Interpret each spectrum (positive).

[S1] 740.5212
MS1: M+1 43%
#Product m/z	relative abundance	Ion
53.039	12.8	C4H5+
55.055	37.3	C4H7+
57.070	35.2	C4H9+
65.039	12.8	C5H5+
67.055	64.7	C5H7+
79.055	48.1	C6H7+
81.070	25.3	C6H9+
91.055	100.0	C7H7+
93.070	15.9	C7H9+
95.049	44.0	C6H7O+
95.086	11.4	C7H11+
105.070	17.8	C8H9+
117.071	8.6	C9H9+
128.063	9.8
134.080	8.2
229.734	10.0
243.826	7.4
341.206	8.4
479.215	9.0
479.740	9.4
599.505	67.8	C39H67O4+
740.525	61.9	C41H75NO8P+ (precursor)
-> Lipid: PE 36:4 (C41H74NO8P, [M+H]+). Sum composition; the individual chains are not resolved. It comes off at 7.0 min. Collision energy 53.

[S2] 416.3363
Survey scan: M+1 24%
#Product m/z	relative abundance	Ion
55.055	12.9	C4H7+
57.034	10.3	C3H5O+
58.065	4.8	C3H8N+
60.081	14.3	C3H10N+
76.014	3.1
84.081	5.6	C5H10N+
85.029	100.0	C4H5O2+
91.947	6.7
91.953	12.9
216.165	3.9
375.306	3.8
382.114	3.7
389.308	3.9
416.339	44.0	C23H46NO5+ (precursor)
-> [M+H]+ of CAR 16:0;O, C23H45NO5 (rule-based lipid annotation). It comes off at 7.2 min. Collision energy 53.

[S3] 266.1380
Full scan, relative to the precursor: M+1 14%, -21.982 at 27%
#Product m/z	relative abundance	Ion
53.039	2.8
57.034	9.4	C3H5O+
60.081	4.6	C3H10N+
84.081	4.8	C5H10N+
85.029	100.0	C4H5O2+
95.050	20.3	C6H7O+
105.034	11.7	C7H5O+
105.045	5.0
207.066	7.7	C11H11O4+
266.139	28.3	C14H20NO4+ (precursor)
-> The ion is C14H20NO4+. It comes off at 7.3 min. Collision energy 53.

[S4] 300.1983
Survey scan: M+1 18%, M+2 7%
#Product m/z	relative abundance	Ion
55.055	30.8	C4H7+
67.054	41.5	C5H7+
73.107	21.8
79.055	100.0	C6H7+
81.070	33.9	C6H9+
91.054	73.4	C7H7+
91.952	42.4
93.070	83.9	C7H9+
95.050	57.2	C6H7O+
95.086	28.8	C7H11+
101.074	20.2
105.045	23.3
121.101	28.4	C9H13+
138.840	22.8
163.148	23.4	C12H19+
172.811	21.8
283.173	45.5	C16H27O2S+
285.247	20.2
-> The ion is C16H30NO2S+. It comes off at 6.9 min. Collision energy 53.

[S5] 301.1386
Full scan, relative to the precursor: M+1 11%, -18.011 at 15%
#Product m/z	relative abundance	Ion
53.039	13.7	C4H5+
55.018	10.6	C3H3O+
57.034	24.3	C3H5O+
69.034	10.5	C4H5O+
79.054	41.1	C6H7+
80.050	11.8	C5H6N+
91.949	39.0
93.058	71.2	C6H7N+•
95.049	14.1	C6H7O+
96.045	30.0	C5H6NO+
106.066	89.7	C7H8N+
108.081	31.3	C7H10N+
109.024	10.8
124.076	16.4	C7H10NO+
134.060	100.0	C8H8NO+
151.087	72.1	C8H11N2O+
283.130	51.5	C13H19N2O5+
301.140	13.5	C13H21N2O6+ (precursor)
-> Ion C13H21N2O6+, likely [M+H]+ of C13H20N2O6; structure open. It comes off at 7.1 min. Collision energy 53.

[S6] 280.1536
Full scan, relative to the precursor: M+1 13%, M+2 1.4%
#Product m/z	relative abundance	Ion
57.034	8.1	C3H5O+
58.066	3.1
60.081	10.9	C3H10N+
65.039	3.7
72.081	2.2
84.081	5.2	C5H10N+
85.029	100.0	C4H5O2+
91.055	52.7	C7H7+
114.092	2.6
221.082	2.7
280.155	31.5	C15H22NO4+ (precursor)
-> The ion is C15H22NO4+. Likely class: Fatty Acyls. It comes off at 7.3 min. Collision energy 53.

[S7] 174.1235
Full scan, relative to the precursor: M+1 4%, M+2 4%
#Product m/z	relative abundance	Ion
56.050	4.2	C3H6N+
57.045	50.5	C2H5N2+
69.034	13.3	C4H5O+
71.061	100.0	C3H7N2+
80.012	3.5
86.060	5.1	C4H8NO+
87.044	56.5	C4H7O2+
104.071	8.3	C4H10NO2+
125.071	6.3	C6H9N2O+
143.082	6.6	C6H11N2O2+
174.124	72.7	C7H16N3O2+ (precursor)
-> Ion C7H16N3O2+, likely [M+H]+ of C7H15N3O2; structure open. Likely class: Carboxylic acids and derivatives. It comes off at 7.2 min. Collision energy 53.
Chance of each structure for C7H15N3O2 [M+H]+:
0.21 CN=C(NC)NCCCC(=O)O (in silico)
0.79 other

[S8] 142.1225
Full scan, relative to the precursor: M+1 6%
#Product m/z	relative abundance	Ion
58.066	33.7	C3H8N+
67.978	5.7
68.059	5.6
81.103	5.9
83.924	7.3
84.081	82.4	C5H10N+
101.079	10.1
119.964	6.3
124.113	11.2	C8H14N+
142.123	100.0	C8H16NO+ (precursor)
-> The ion is C8H16NO+. It comes off at 7.2 min. Collision energy 53.

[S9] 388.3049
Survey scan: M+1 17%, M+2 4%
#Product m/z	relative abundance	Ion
55.055	10.7	C4H7+
57.034	10.1	C3H5O+
58.066	4.7	C3H8N+
60.081	8.2	C3H10N+
85.029	100.0	C4H5O2+
91.949	9.7
91.953	8.1
161.110	6.6
194.820	6.3
296.233	5.8
325.903	5.5
388.308	47.1	C21H42NO5+ (precursor)
-> acylcarnitine; CAR 14:0;O; C21H41NO5; [M+H]+. Only the carbons, unsaturation and extra oxygens of the chain are known. It comes off at 7.3 min. Collision energy 53.

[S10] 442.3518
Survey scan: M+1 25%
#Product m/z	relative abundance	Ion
53.076	2.4
55.055	8.2	C4H7+
57.034	10.9	C3H5O+
58.066	5.7	C3H8N+
60.081	12.7	C3H10N+
63.019	2.4
67.054	6.0	C5H7+
69.070	3.5
84.081	7.0	C5H10N+
85.029	100.0	C4H5O2+
91.948	6.2
442.353	41.3	C25H48NO5+ (precursor)
-> [M+H]+ of CAR 18:1;O, C25H47NO5 (rule-based lipid annotation). It comes off at 7.1 min. Collision energy 53.

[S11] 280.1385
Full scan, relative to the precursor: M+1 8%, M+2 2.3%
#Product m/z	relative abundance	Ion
55.055	67.4	C4H7+
56.050	15.7	C3H6N+
58.029	19.3	C2H4NO+
59.037	14.2
67.055	15.1	C5H7+
68.050	12.4	C4H6N+
69.034	13.9	C4H5O+
70.066	16.6	C4H8N+
72.081	100.0	C4H10N+
84.081	24.4	C5H10N+
84.947	12.8
85.029	17.6	C4H5O2+
86.097	30.8	C5H12N+
96.082	14.3	C6H10N+
112.039	12.8	C5H6NO2+
114.091	58.2	C6H12NO+
118.086	29.4	C5H12NO2+
160.097	19.5	C7H14NO3+
244.119	19.1	C11H18NO5+
245.273	13.8
262.129	24.7	C11H20NO6+
280.142	26.4	C11H22NO7+ (precursor)
-> Ion C11H22NO7+, likely [M+H]+ of C11H21NO7; structure open. It comes off at 6.8 min. Collision energy 53.
Chance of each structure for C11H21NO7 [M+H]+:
0.15 CC(C)C(NC1OC(CO)C(O)C(O)C1O)C(=O)O
0.12 CC(C)C(NC(C=O)C(O)C(O)C(O)CO)C(=O)O
0.04 Fructosyl valine, CC(C)C(NC1(CO)OC(CO)C(O)C1O)C(=O)O
0.03 CC(C)C(N)C(=O)OC(C=O)C(O)C(O)C(O)CO
0.66 other

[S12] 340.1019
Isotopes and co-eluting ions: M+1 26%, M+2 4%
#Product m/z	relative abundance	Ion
55.018	14.1	C3H3O+
57.034	8.4	C3H5O+
71.013	16.2	C3H3O2+
73.029	15.0	C3H5O2+
85.029	17.7	C4H5O2+
91.055	28.3	C7H7+
94.066	30.4	C6H8N+
96.123	7.7
118.066	15.5	C8H8N+
122.060	32.2	C7H8NO+
126.010	8.4
146.060	10.9	C9H8NO+
164.071	100.0	C9H10NO2+
281.203	9.3
340.104	25.9	C15H18NO8+ (precursor)
-> Ion C15H18NO8+, likely [M+H]+ of C15H17NO8; structure open. Likely class: Organooxygen compounds. It comes off at 7.3 min. Collision energy 53.
Chance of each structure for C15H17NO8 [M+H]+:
0.11 O=C1CCc2cc(OC3OC(C(=O)O)C(O)C(O)C3O)ccc2N1
0.04 O=C1CCc2cccc(OC3OC(C(=O)O)C(O)C(O)C3O)c2N1 (in silico)
0.85 other

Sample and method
Organism or sample type: Rattus norvegicus
MS platform: Thermo Q Exactive Orbitrap
Study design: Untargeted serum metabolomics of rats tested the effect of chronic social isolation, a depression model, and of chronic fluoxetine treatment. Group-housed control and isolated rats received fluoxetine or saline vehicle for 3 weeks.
Time: 3 weeks treatment
Treatment: fluoxetine
Dose: 15 mg/kg/day
Material: serum
Health: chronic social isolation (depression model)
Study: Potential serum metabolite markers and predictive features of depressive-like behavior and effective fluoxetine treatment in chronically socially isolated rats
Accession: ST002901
